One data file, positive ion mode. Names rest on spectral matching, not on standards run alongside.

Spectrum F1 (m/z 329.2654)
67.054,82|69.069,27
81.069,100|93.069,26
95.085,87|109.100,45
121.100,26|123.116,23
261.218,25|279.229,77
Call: Ion formula probably C19H37O4+. This ion alone may not settle the call. Estimated probability 0.83. Observed at 467 s.
Fragment ions: 279.229 C18H31O2+ | 261.218 C18H29O+ | 123.116 C9H15+ | 121.100 C9H13+ | 109.100 C8H13+ | 95.085 C7H11+ | 93.069 C7H9+ | 81.069 C6H9+ | 69.069 C5H9+ | 67.054 C5H7+

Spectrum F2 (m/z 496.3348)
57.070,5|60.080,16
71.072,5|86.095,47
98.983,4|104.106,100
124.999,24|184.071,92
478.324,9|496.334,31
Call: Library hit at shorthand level: LPC 16:0 | C24H51NO7P | [M]+. (lysophosphatidylcholine). Observed at 461 s.
Fragment ions: 496.334 precursor | 478.324 C24H49NO6P+ | 184.071 C5H15NO4P+ | 124.999 C2H6O4P+ | 104.106 C5H14NO+ | 98.983 H4O4P+ | 86.095 C5H12N+ | 60.080 C3H10N+ | 57.070 C4H9+

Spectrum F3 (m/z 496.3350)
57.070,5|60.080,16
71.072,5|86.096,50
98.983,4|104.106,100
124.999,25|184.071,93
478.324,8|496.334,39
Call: C24H51NO7P, seen as [M]+: LPC 16:0. Branching and the place of the chain on the backbone are not determined. Observed at 464 s.
Fragment ions: 496.334 precursor | 478.324 C24H49NO6P+ | 184.071 C5H15NO4P+ | 124.999 C2H6O4P+ | 104.106 C5H14NO+ | 98.983 H4O4P+ | 86.096 C5H12N+ | 60.080 C3H10N+ | 57.070 C4H9+

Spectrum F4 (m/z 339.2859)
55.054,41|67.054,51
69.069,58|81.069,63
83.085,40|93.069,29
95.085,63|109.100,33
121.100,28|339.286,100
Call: Composition C21H39O3+; not identified further. May be an in-source fragment. Estimated probability 0.91. Observed at 463 s.
Fragment ions: 339.286 precursor | 121.100 C9H13+ | 109.100 C8H13+ | 95.085 C7H11+ | 93.069 C7H9+ | 83.085 C6H11+ | 81.069 C6H9+ | 69.069 C5H9+ | 67.054 C5H7+ | 55.054 C4H7+

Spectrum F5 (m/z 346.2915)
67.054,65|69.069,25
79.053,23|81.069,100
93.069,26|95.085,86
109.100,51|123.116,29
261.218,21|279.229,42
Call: Ion C19H40NO4+, likely [M+NH4]+ of C19H36O4; structure open. Estimated probability 0.94. Observed at 464 s.
Fragment ions: 279.229 C18H31O2+ | 261.218 C18H29O+ | 123.116 C9H15+ | 109.100 C8H13+ | 95.085 C7H11+ | 93.069 C7H9+ | 81.069 C6H9+ | 79.053 C6H7+ | 69.069 C5H9+ | 67.054 C5H7+

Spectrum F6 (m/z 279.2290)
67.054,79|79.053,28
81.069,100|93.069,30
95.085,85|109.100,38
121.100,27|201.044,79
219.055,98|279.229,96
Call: Composition C18H31O2+; not identified further. May be an in-source fragment. Estimated probability 0.92. Observed at 462 s.
Fragment ions: 279.229 precursor | 121.100 C9H13+ | 109.100 C8H13+ | 95.085 C7H11+ | 93.069 C7H9+ | 81.069 C6H9+ | 79.053 C6H7+ | 67.054 C5H7+

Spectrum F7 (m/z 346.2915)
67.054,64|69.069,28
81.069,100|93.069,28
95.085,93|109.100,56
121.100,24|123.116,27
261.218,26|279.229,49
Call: Ion C19H40NO4+, likely [M+NH4]+ of C19H36O4; structure open. Estimated probability 0.94. Observed at 468 s.
Fragment ions: 279.229 C18H31O2+ | 123.116 C9H15+ | 121.100 C9H13+ | 109.100 C8H13+ | 95.085 C7H11+ | 93.069 C7H9+ | 81.069 C6H9+ | 69.069 C5H9+ | 67.054 C5H7+

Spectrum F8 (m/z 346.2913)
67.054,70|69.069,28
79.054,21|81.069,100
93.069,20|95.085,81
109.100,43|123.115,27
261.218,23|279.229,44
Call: Ion C19H40NO4+, likely [M+NH4]+ of C19H36O4; structure open. Estimated probability 0.94. Observed at 460 s.
Fragment ions: 279.229 C18H31O2+ | 123.115 C9H15+ | 109.100 C8H13+ | 95.085 C7H11+ | 93.069 C7H9+ | 81.069 C6H9+ | 79.054 C6H7+ | 69.069 C5H9+ | 67.054 C5H7+

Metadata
Organism or sample type: Mus musculus
Acquired on: Q Exactive
Study design: Fecal metabolomes of mice made hyperglycemic with streptozotocin or given a sham vehicle, then treated with antibiotic. The study asks how hyperglycemia affects gut metabolome resilience to antibiotic treatment.
This injection: method: Q Exactive; strain: C57BL/6J; material: feces
Study: Hyperglycemic Gut Antibiotic Resilience
